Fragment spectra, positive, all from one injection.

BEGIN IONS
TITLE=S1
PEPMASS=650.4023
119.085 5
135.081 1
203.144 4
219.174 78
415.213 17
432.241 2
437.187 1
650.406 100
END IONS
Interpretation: Unknown. Retention 0.6 min.

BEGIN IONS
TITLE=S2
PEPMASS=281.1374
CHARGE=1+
69.035 15
79.058 5
85.030 6 C4H5O2+
91.056 12
105.074 5
107.087 36 C8H11+
111.042 6
119.084 8
129.053 10
133.064 32 C9H9O+
135.080 91 C9H11O+
147.063 11
263.125 5
281.137 100 C15H21O5+ precursor
END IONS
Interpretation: Composition C15H21O5+; not identified further. Retention 0.7 min.

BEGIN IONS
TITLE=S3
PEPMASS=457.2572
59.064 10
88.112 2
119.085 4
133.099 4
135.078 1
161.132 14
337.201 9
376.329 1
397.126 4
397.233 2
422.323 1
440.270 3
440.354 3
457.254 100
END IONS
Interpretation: Unassigned. Retention 0.9 min.

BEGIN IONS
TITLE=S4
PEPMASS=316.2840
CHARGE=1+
57.073 4
71.086 3
81.072 4
83.087 3
95.087 3
141.127 4 C9H17O+
179.142 3
235.241 3
245.224 9
253.253 5 C17H33O+ (loss of CH5NO2)
263.236 14 C18H31O+ (loss of 2 H2O + NH3)
281.248 100 C18H33O2+ (loss of H2O + NH3)
299.260 38 C18H35O3+ (loss of NH3)
316.288 10 C18H38NO3+ precursor
END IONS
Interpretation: C18H38NO3+; most likely C18H34O3 as [M+NH4]+. No structure assigned. Likely class: Fatty Acyls. Retention 1.0 min.
Candidates for C18H34O3 [M+NH4]+, with the chance of each: 10-Oxooctadecanoic acid, CCCCCCCCC(=O)CCCCCCCCC(=O)O (19%); FA 18:1+1O, CCCCCCCCC1OC1CCCCCCCC(=O)O (13%); 9-Oxooctadecanoic acid, CCCCCCCCCC(=O)CCCCCCCC(=O)O (10%); 8-oxo-octadecanoic acid, CCCCCCCCCCC(=O)CCCCCCC(=O)O (3%); 12-Oxooctadecanoic acid, CCCCCCC(=O)CCCCCCCCCCC(=O)O (3%); none of these (52%)

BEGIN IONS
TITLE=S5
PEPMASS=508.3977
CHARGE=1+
223.167 10
227.123 7
230.249 100 C14H32NO+
313.304 5
331.250 5 C18H35O5+
341.245 7
357.288 5
377.261 7
403.361 10
427.360 10 C29H47O2+ (loss of CH7NO3)
437.344 18 C30H45O2+ (loss of H9NO3)
455.349 26
473.361 80 C30H49O4+ (loss of H2O + NH3)
491.373 58 C30H51O5+ (loss of NH3)
END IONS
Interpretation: Composition C30H54NO5+; not identified further. Retention 1.1 min.

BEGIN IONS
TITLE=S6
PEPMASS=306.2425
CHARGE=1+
119.087 1
121.102 2
133.102 2
161.133 1
203.143 15 C14H19O+
219.174 100 C15H23O+ (loss of C4H9NO)
289.170 1
306.243 20 C19H32NO2+ precursor
END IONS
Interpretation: Composition C19H32NO2+; not identified further. Likely class: Benzene and substituted derivatives. Retention 1.1 min.

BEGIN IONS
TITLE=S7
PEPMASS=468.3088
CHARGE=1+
86.098 3
89.059 2 C4H9O2+
104.107 6 C5H14NO+
125.000 1 C2H6O4P+
133.084 2
184.073 26 C5H15NO4P+
283.056 1
283.174 7
285.242 1 C17H33O3+
408.175 2
432.348 2
433.338 2
450.304 8
468.309 100 C22H47NO7P+ precursor
END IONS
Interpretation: Fragments are those of a lysophosphatidylcholine. Mass fits LPC 14:0, C22H46NO7P, as [M+H]+. Retention 1.2 min.

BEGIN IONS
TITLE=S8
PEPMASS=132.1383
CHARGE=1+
55.033 1
58.069 11
70.066 2
72.081 4 C4H10N+ (loss of C3H8O)
73.039 5
86.097 86 C5H12N+ (loss of C2H6O)
90.093 5 C4H12NO+ (loss of C3H6)
97.075 2
100.113 8 C6H14N+ (loss of CH4O)
114.126 7
115.089 26
115.136 3
132.139 100 C7H18NO+ precursor
END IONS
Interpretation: C7H18NO+; most likely C7H17NO as [M+H]+. No structure assigned. Likely class: Organonitrogen compounds. Retention 1.3 min.

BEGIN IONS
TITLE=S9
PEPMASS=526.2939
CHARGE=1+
105.072 1
131.085 1
147.116 1
161.132 1
223.146 1
337.270 1
354.277 2
385.274 33 C25H37O3+
423.243 1
467.274 6
473.385 1
508.282 13 C27H43NO6P+ (loss of H2O)
509.390 1
526.293 100 C27H45NO7P+ precursor
END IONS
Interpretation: Level 3: LPE 22:6 | C27H44NO7P | [M+H]+. The chain is known only by its carbons and double bonds. Retention 1.3 min.

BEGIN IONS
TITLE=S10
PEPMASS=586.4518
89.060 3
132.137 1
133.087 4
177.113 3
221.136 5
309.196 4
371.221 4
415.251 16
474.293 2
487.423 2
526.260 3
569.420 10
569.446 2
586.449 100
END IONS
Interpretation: No confident match or formula. Retention 1.3 min.

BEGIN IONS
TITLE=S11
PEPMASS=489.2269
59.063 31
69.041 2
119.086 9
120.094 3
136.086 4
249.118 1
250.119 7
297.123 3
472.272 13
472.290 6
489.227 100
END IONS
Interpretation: No confident match or formula. Retention 1.3 min.

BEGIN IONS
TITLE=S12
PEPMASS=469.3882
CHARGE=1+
245.226 3 C18H29+
263.237 4 C18H31O+
291.232 14
309.248 3
349.167 23
349.344 8
367.359 15 C24H47O2+
397.348 13 C28H45O+ (loss of H8O4)
405.373 5 C27H49O2+ (loss of CH2O2 + H2O)
409.187 3
415.358 73 C28H47O2+ (loss of 3 H2O)
433.368 78 C28H49O3+ (loss of 2 H2O)
451.380 9 C28H51O4+ (loss of H2O)
469.391 100 C28H53O5+ precursor
END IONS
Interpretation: C28H53O5+; most likely C28H52O5 as [M+H]+. No structure assigned. Retention 1.4 min.

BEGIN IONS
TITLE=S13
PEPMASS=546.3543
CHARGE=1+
86.098 1
104.108 5 C5H14NO+
125.000 1 C2H6O4P+
184.074 26 C5H15NO4P+
258.111 1
363.290 1
469.272 1
528.346 11 C28H51NO6P+ (loss of H2O)
546.356 100 C28H53NO7P+ precursor
END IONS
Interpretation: [M+H]+ of LPC 20:3, C28H52NO7P (rule-based lipid annotation). Retention 1.6 min.

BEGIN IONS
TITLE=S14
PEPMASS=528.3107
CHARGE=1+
95.089 3
119.085 4 C9H11+
143.089 5
173.027 12
240.093 3
387.288 36 C25H39O3+
457.202 2
469.262 14 C24H40NO6P+•
493.395 7
510.313 10
511.281 10 C27H44O7P+ (loss of NH3)
511.339 5
511.387 10
528.310 100 C27H47NO7P+ precursor
END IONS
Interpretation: LPE 22:5, C27H46NO7P, [M+H]+; lysophosphatidylethanolamine by its class-specific fragments. Retention 1.6 min.

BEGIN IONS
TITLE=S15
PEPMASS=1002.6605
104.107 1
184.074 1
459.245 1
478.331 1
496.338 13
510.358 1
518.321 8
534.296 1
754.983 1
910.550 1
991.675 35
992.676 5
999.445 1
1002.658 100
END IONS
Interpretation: No annotation. Retention 1.7 min.

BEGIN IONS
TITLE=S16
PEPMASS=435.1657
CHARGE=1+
83.058 1
117.010 6
147.020 5 C5H8O3P+
147.113 1
159.021 2
165.032 16 C5H10O4P+
183.041 20
229.003 41 C5H11O6P2+
331.087 2
379.098 5
379.118 3
417.163 1
435.170 100 C19H33O7P2+ precursor
END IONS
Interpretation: C19H33O7P2+; most likely C19H32O7P2 as [M+H]+. No structure assigned. Likely class: Benzene and substituted derivatives. Retention 1.7 min.
Candidates for C19H32O7P2 [M+H]+, with the chance of each: CC(C)(C)c1ccc(OP2OCC(CO)(COP(O)O)CO2)c(C(C)(C)C)c1 (in silico) (20%); none of these (80%)

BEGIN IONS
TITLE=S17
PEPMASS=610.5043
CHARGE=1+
277.217 4
279.232 14 C18H31O2+
389.342 8 C26H45O2+
401.343 4
403.359 6 C27H47O2+
435.345 10 C27H47O4+
521.434 5 C36H57O2+ (loss of H11NO4)
522.351 5
523.361 26
539.448 11 C36H59O3+ (loss of H9NO3)
557.456 44 C36H61O4+ (loss of 2 H2O + NH3)
575.466 100 C36H63O5+ (loss of H2O + NH3)
593.473 59
610.502 31 C36H68NO6+ precursor
END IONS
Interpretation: C36H68NO6+; most likely C36H64O6 as [M+NH4]+. No structure assigned. Retention 1.9 min.

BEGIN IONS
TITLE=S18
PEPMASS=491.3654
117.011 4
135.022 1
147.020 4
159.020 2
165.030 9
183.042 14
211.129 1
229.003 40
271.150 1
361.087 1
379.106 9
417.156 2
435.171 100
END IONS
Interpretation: Unknown. Retention 1.9 min.

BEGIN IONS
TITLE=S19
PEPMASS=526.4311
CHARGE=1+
89.061 7
133.086 13
177.111 6
221.138 2
223.051 2
239.149 2
283.177 2 C12H27O7+
309.191 1
327.202 53 C14H31O8+
397.061 1
453.124 5
509.186 11
509.405 9 C27H57O8+ (loss of NH3)
526.432 100 C27H60NO8+ precursor
END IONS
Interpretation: C27H60NO8+; most likely C27H56O8 as [M+NH4]+. No structure assigned. Likely class: Organooxygen compounds. Retention 2.0 min.

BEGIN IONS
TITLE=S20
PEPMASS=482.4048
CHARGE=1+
86.098 3
89.061 14
104.108 22
125.000 4
133.086 23
177.112 12
184.073 12
195.122 3
239.148 4
283.055 1
283.176 100 C12H27O7+
465.380 29 C25H53O7+ (loss of NH3)
END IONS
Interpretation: Composition C25H56NO7+; not identified further. Likely class: Organooxygen compounds. Retention 2.0 min.

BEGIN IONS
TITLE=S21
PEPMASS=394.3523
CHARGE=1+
89.061 14
107.072 2
133.086 20
151.096 4
177.112 6
195.123 100 C8H19O5+
377.326 65 C21H45O5+ (loss of NH3)
394.353 47 C21H48NO5+ precursor
END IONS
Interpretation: C21H48NO5+; most likely C21H44O5 as [M+NH4]+. No structure assigned. Likely class: Organooxygen compounds. Retention 2.2 min.
Candidates for C21H44O5 [M+NH4]+, with the chance of each: 2-[2-[2-(2-tridecoxyethoxy)ethoxy]ethoxy]ethanol, CCCCCCCCCCCCCOCCOCCOCCOCCO (26%); 2-[2-[2-[2-(11-methyldodecoxy)ethoxy]ethoxy]ethoxy]ethanol, CC(C)CCCCCCCCCCOCCOCCOCCOCCO (3%); none of these (71%)

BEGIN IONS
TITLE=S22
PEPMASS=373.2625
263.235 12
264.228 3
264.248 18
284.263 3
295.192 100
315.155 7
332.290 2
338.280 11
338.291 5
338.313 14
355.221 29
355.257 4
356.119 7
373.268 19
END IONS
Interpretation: No confident match or formula. Retention 2.2 min.

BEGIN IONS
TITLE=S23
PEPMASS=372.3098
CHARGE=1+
81.070 9 C6H9+
109.101 9 C8H13+
123.117 8 C9H15+
133.099 8
149.130 8
161.134 13 C12H17+
175.151 9
245.224 44
263.238 100 C18H31O+
283.260 42
337.276 64 C21H37O3+ (loss of H2O + NH3)
355.111 21
355.287 47 C21H39O4+ (loss of NH3)
372.313 42 C21H42NO4+ precursor
END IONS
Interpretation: Lipid MG 18:2 (C21H38O4, [M+NH4]+); chains and positions are not fixed. Retention 2.3 min.

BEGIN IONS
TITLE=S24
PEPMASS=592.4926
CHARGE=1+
265.218 5 C17H29O2+
279.230 11
311.214 6
317.243 4
339.251 16
340.257 10
389.343 14 C26H45O2+
403.348 6
461.363 5 C29H49O4+
533.275 10
539.438 12
557.457 100 C36H61O4+ (loss of H2O + NH3)
575.346 5
575.466 54 C36H63O5+ (loss of NH3)
END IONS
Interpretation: Composition C36H66NO5+; not identified further. This ion alone may not settle the call. Retention 2.3 min.

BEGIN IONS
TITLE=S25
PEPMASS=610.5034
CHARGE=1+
277.216 7 C18H29O2+
279.234 30 C18H31O2+
295.226 4
315.246 3
389.344 4
391.356 6 C26H47O2+
403.360 21 C27H47O2+
427.346 4
521.441 5 C36H57O2+ (loss of H11NO4)
539.440 4
557.456 36 C36H61O4+ (loss of 2 H2O + NH3)
575.467 100 C36H63O5+ (loss of H2O + NH3)
593.478 71 C36H65O6+ (loss of NH3)
610.499 34 C36H68NO6+ precursor
END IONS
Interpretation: C36H68NO6+; most likely C36H64O6 as [M+NH4]+. No structure assigned. Retention 2.3 min.

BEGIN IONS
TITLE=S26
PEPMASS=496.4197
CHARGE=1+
89.061 11
104.107 5
125.000 1
133.086 15
177.112 9
184.073 21
195.123 2
221.138 2
239.151 3
283.174 72 C12H27O7+
313.274 1
478.331 6
479.395 18 C26H55O7+ (loss of NH3)
496.420 100 C26H58NO7+ precursor
END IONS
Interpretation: C26H58NO7+; most likely C26H54O7 as [M+NH4]+. No structure assigned. Likely class: Organooxygen compounds. Retention 2.5 min.
Candidates for C26H54O7 [M+NH4]+, with the chance of each: 3,6,9,12,15,18-Hexaoxadotriacontan-1-ol, CCCCCCCCCCCCCCOCCOCCOCCOCCOCCOCCO (48%); CCCCCCCCCCCCC(C)OCCOCCOCCOCCOCCOCCO (in silico) (5%); none of these (47%)

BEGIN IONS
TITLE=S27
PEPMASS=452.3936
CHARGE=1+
89.061 15
133.086 23
151.097 2
177.113 6
195.124 3
239.149 100 C10H23O6+
435.370 42 C24H51O6+ (loss of NH3)
452.396 89 C24H54NO6+ precursor
END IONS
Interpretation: C24H54NO6+; most likely C24H50O6 as [M+NH4]+. No structure assigned. Likely class: Organooxygen compounds. Retention 2.5 min.
Candidates for C24H50O6 [M+NH4]+, with the chance of each: CCCCCCCCCCCCCCOCCOCCOCCOCCOCCO (43%); CCCCCCCCCCCCC(C)OCCOCCOCCOCCOCCO (in silico) (5%); none of these (52%)

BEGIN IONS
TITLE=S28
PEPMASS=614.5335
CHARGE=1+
97.103 2
149.133 2
161.134 2
165.129 2
179.143 3
245.226 14 C18H29+
263.238 27 C18H31O+
281.248 100 C18H33O2+
299.259 29 C18H35O3+
317.269 71 C18H37O4+
561.487 13 C36H65O4+ (loss of 2 H2O + NH3)
579.497 31 C36H67O5+ (loss of H2O + NH3)
597.508 27 C36H69O6+ (loss of NH3)
614.534 26 C36H72NO6+ precursor
END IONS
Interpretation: C36H72NO6+; most likely C36H68O6 as [M+NH4]+. No structure assigned. Retention 2.7 min.

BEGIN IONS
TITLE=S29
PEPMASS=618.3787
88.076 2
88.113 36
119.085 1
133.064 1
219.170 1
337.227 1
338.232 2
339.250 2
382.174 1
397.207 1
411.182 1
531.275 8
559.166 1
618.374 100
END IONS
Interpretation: No confident match or formula. Retention 2.8 min.

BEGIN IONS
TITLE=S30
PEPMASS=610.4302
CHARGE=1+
141.017 1
151.075 31 C9H11O2+
175.074 3
291.085 1
327.112 1
417.374 81 C28H49O2+
441.373 4 C30H49O2+
482.375 10 C32H50O3+•
513.389 2
557.385 22 C34H53O6+ (loss of 2 H2O + NH3)
575.463 1
593.404 4 C34H57O8+ (loss of NH3)
593.483 1
610.433 100 C34H60NO8+ precursor
END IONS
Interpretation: C34H60NO8+; most likely C34H56O8 as [M+NH4]+. No structure assigned. Likely class: Prenol lipids. Retention 2.9 min.
Candidates for C34H56O8 [M+NH4]+, with the chance of each: Cc1c(OC2OC(C(=O)O)C(O)C(O)C2O)cc2c(c1C)OC(C)(CCCC(C)CCCC(C)CCCC(C)C)CC2 (in silico) (19%); none of these (81%)

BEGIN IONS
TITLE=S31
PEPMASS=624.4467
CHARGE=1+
141.019 1
165.091 35 C10H13O2+
429.374 1
431.389 100 C29H51O2+
607.421 12 C35H59O8+ (loss of NH3)
624.449 57 C35H62NO8+ precursor
END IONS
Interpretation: C35H62NO8+; most likely C35H58O8 as [M+NH4]+. No structure assigned. Likely class: Prenol lipids. Retention 3.1 min.
Candidates for C35H58O8 [M+NH4]+, with the chance of each: Cc1c(C)c2c(c(C)c1OC1OC(C(=O)O)C(O)C(O)C1O)CCC(C)(CCCC(C)CCCC(C)CCCC(C)C)O2 (in silico) (23%); none of these (77%)

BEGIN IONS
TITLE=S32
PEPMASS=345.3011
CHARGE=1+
57.072 7
71.088 5
81.071 5 C6H9+
85.104 4
95.085 5 C7H11+
137.130 3
181.020 3
253.252 23 C17H33O+ (loss of C3H8O3)
271.263 10 C17H35O2+ (loss of C3H6O2)
327.289 100 C20H39O3+ (loss of H2O)
328.017 6
328.082 28
328.216 4
345.298 31 C20H41O4+ precursor
END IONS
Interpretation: Composition C20H41O4+; not identified further. This ion alone may not settle the call. Retention 3.1 min.

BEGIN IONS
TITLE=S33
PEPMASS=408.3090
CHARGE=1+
81.020 12
149.023 100 C8H5O3+
164.103 9
167.034 13 C8H7O4+
192.139 7 C12H18NO+
206.152 8
220.163 8
221.176 50 C11H25O4+
250.178 65
266.175 20 C15H24NO3+
279.160 11 C16H23O4+
362.307 19 C23H40NO2+ (loss of CH2O2)
391.285 56 C24H39O4+ (loss of NH3)
408.313 59 C24H42NO4+ precursor
END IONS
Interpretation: Composition C24H42NO4+; not identified further. Likely class: Benzene and substituted derivatives. Retention 3.3 min.

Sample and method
Run type: pooled QC
Method: positive mode
Data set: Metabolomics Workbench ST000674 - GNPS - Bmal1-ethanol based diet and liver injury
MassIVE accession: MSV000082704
